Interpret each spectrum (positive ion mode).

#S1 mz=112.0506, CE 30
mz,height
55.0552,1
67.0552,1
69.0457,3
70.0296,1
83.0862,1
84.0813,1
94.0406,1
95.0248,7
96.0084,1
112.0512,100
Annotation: Ion formula C4H6N3O+; adduct and structure open. Possibly formed in the source. (p = 1.00). It comes off at 1.6 min.
Annotated peaks: 69.0457: C3H5N2+ (HNCO lost); 70.0296: C3H4NO+ (CH2N2 lost); 94.0406: C4H4N3+ (H2O lost); 95.0248: C4H3N2O+ (NH3 lost); 112.0512: C4H6N3O+ (precursor)

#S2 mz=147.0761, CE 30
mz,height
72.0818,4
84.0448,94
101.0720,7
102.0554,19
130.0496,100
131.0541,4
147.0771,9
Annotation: Ion formula C5H11N2O3+; adduct and structure open. Class: Carboxylic acids and derivatives. (p = 1.00). It comes off at 1.2 min.
Annotated peaks: 84.0448: C4H6NO+ (CH5NO2 lost); 101.0720: C4H9N2O+ (CH2O2 lost); 102.0554: C4H8NO2+ (CH3NO lost); 130.0496: C5H8NO3+ (NH3 lost); 147.0771: C5H11N2O3+ (precursor)

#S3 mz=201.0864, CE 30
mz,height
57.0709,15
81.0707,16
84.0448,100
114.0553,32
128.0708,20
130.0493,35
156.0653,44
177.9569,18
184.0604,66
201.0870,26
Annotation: Ion formula C8H13N2O4+; adduct and structure open. Another ion of the same compound would help confirm this. (p = 0.96). It comes off at 1.8 min.
Annotated peaks: 57.0709: C4H9+; 81.0707: C6H9+; 84.0448: C4H6NO+; 114.0553: C5H8NO2+ (C3H5NO2 lost); 128.0708: C6H10NO2+ (C2H3NO2 lost); 156.0653: C7H10NO3+ (CH3NO lost); 184.0604: C8H10NO4+ (NH3 lost); 201.0870: C8H13N2O4+ (precursor)

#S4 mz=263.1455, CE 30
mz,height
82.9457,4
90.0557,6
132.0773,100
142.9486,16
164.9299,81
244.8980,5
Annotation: Ion formula C8H19N6O4+; adduct and structure open. Class: Carboxylic acids and derivatives. (p = 0.96). It comes off at 1.3 min.
Annotated peaks: 90.0557: C3H8NO2+; 132.0773: C4H10N3O2+

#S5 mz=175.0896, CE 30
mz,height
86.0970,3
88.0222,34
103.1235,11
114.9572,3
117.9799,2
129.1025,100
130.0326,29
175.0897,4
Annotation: Ion formula C7H15N2OS+; adduct and structure open. (p = 0.92). It comes off at 2.0 min.
Annotated peaks: 88.0222: C3H6NS+ (C4H9NO lost); 103.1235: C5H15N2+ (C2OS lost); 129.1025: C6H13N2O+ (CH2S lost); 130.0326: C5H8NOS+ (C2H7N lost); 175.0897: C7H15N2OS+ (precursor)
Chance of each structure for C7H14N2OS [M+H]+: N,N-dimethylmorpholine-4-carbothioamide, CN(C)C(=S)N1CCOCC1 0.06; S-(2-aminoethyl) pyrrolidine-2-carbothioate, NCCSC(=O)C1CCCN1 0.04; something else 0.90

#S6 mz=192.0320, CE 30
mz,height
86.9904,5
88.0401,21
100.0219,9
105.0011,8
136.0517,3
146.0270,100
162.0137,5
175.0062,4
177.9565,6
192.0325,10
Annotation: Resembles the [M+H]+ spectrum of a known compound (CC(NC(CS)C(=O)O)C(=O)O, m/z 194.0482); the precursor differs by -H2. 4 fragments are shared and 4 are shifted. Likely C6H9NO4S, observed as [M+H]+. Likely change: two fewer hydrogens (one more ring or double bond). Treat the relationship as a lead only. It comes off at 1.5 min.
Annotated peaks: 86.9904: C3H3OS+; 88.0401: C3H6NO2+; 100.0219: C4H6NS+ (C2H4O4 lost); 105.0011: C3H5O2S+ (C3H5NO2 lost); 146.0270: C5H8NO2S+ (CH2O2 lost); 192.0325: C6H10NO4S+ (precursor)

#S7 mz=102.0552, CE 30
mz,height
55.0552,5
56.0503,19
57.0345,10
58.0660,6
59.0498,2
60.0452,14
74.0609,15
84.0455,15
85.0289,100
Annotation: Level 3: related to the [M+H]+ ion of 3-Amino-2,2-dimethylpropanoic acid, CC(C)(CN)C(=O)O, with -CH4 (-16.0313 Da). 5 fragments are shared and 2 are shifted. Ion C4H8NO2+, neutral C4H7NO2. The link is tentative. It comes off at 1.4 min.
Annotated peaks: 56.0503: C3H6N+ (CH2O2 lost); 59.0498: C3H7O+ (HNCO lost); 84.0455: C4H6NO+ (H2O lost); 85.0289: C4H5O2+ (NH3 lost)

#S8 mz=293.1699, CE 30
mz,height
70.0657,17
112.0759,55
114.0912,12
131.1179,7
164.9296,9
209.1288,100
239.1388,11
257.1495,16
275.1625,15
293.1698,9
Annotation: Likely formula C12H24N2O6 ([M+H]+, ion C12H25N2O6+). (p = 0.97). It comes off at 1.5 min.
Annotated peaks: 70.0657: C4H8N+; 112.0759: C6H10NO+; 114.0912: C6H12NO+; 131.1179: C6H15N2O+; 209.1288: C11H17N2O2+ (CH8O4 lost); 239.1388: C12H19N2O3+ (3 H2O lost); 257.1495: C12H21N2O4+ (2 H2O lost); 293.1698: C12H25N2O6+ (precursor)
Chance of each structure for C12H24N2O6 [M+H]+: CC(=O)NCCCCNCC(=O)C(O)C(O)C(O)CO (in silico) 0.16; something else 0.84

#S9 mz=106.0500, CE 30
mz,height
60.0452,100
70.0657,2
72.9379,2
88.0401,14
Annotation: Ion formula C3H8NO3+; adduct and structure open. Class: Carboxylic acids and derivatives. (p = 1.00). It comes off at 1.5 min.
Annotated peaks: 60.0452: C2H6NO+ (CH2O2 lost); 88.0401: C3H6NO2+ (H2O lost)

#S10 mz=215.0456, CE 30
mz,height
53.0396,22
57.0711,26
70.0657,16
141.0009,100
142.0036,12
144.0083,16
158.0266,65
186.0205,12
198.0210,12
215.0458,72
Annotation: Likely formula C6H12N2O3S ([M+Na]+, ion C6H12N2NaO3S+). Class: Carboxylic acids and derivatives. Another ion of the same compound would help confirm this. (p = 0.93). It comes off at 1.4 min.
Annotated peaks: 53.0396: C4H5+; 57.0711: C4H9+; 70.0657: C4H8N+; 141.0009: C6H5O2S+ (H7N2NaO lost); 158.0266: C6H8NO2S+ (H4NNaO lost); 186.0205: C5H9NNaO3S+ (CH3N lost); 198.0210: C6H9NNaO3S+ (NH3 lost); 215.0458: C6H12N2NaO3S+ (precursor)

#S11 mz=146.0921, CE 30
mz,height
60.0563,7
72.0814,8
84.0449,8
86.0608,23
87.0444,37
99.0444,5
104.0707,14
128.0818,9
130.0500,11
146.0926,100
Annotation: Likely formula C5H11N3O2 ([M+H]+, ion C5H12N3O2+). Class: Carboxylic acids and derivatives. (p = 0.98). It comes off at 1.5 min.
Annotated peaks: 72.0814: C4H10N+ (CH2N2O2 lost); 84.0449: C4H6NO+ (CH6N2O lost); 86.0608: C4H8NO+ (CH4N2O lost); 87.0444: C4H7O2+ (CH5N3 lost); 104.0707: C4H10NO2+ (CH2N2 lost); 128.0818: C5H10N3O+ (H2O lost); 146.0926: C5H12N3O2+ (precursor)
Chance of each structure for C5H11N3O2 [M+H]+: 4-guanidinobutanoic acid, NC(N)=NCCCC(=O)O 0.17; 4-(hydrazinylmethylideneamino)butanoic acid, NN=CNCCCC(=O)O 0.13; something else 0.70

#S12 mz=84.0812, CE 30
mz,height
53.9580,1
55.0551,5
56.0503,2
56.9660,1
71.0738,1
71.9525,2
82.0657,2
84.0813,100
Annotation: Ion formula C5H10N+; adduct and structure open. (p = 0.91). It comes off at 1.1 min.
Annotated peaks: 55.0551: C4H7+ (CH3N lost); 56.0503: C3H6N+ (C2H4 lost); 84.0813: C5H10N+ (precursor)
Chance of each structure for C5H9N [M+H]+: 1,2,3,6-Tetrahydropyridine, C1=CCNCC1 0.21; 2-methyl-1-azabicyclo[1.1.1]pentane, CC1C2CN1C2 0.07; 1-Piperideine, C1=NCCCC1 0.06; something else 0.66

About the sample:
Source: Homo sapiens
Acquired on: Agilent 6545 QTOF
Sample metadata: genotype: KDM2B knockdown (shKDM2B); material: breast cancer cells; extract: 80% methanol; strain: MDA-MB-231; chromatography: Reversed phase; Agilent InfityLab Poroshell 120 SB-C18 (100 x 2.1mm, 2.7um)
Study: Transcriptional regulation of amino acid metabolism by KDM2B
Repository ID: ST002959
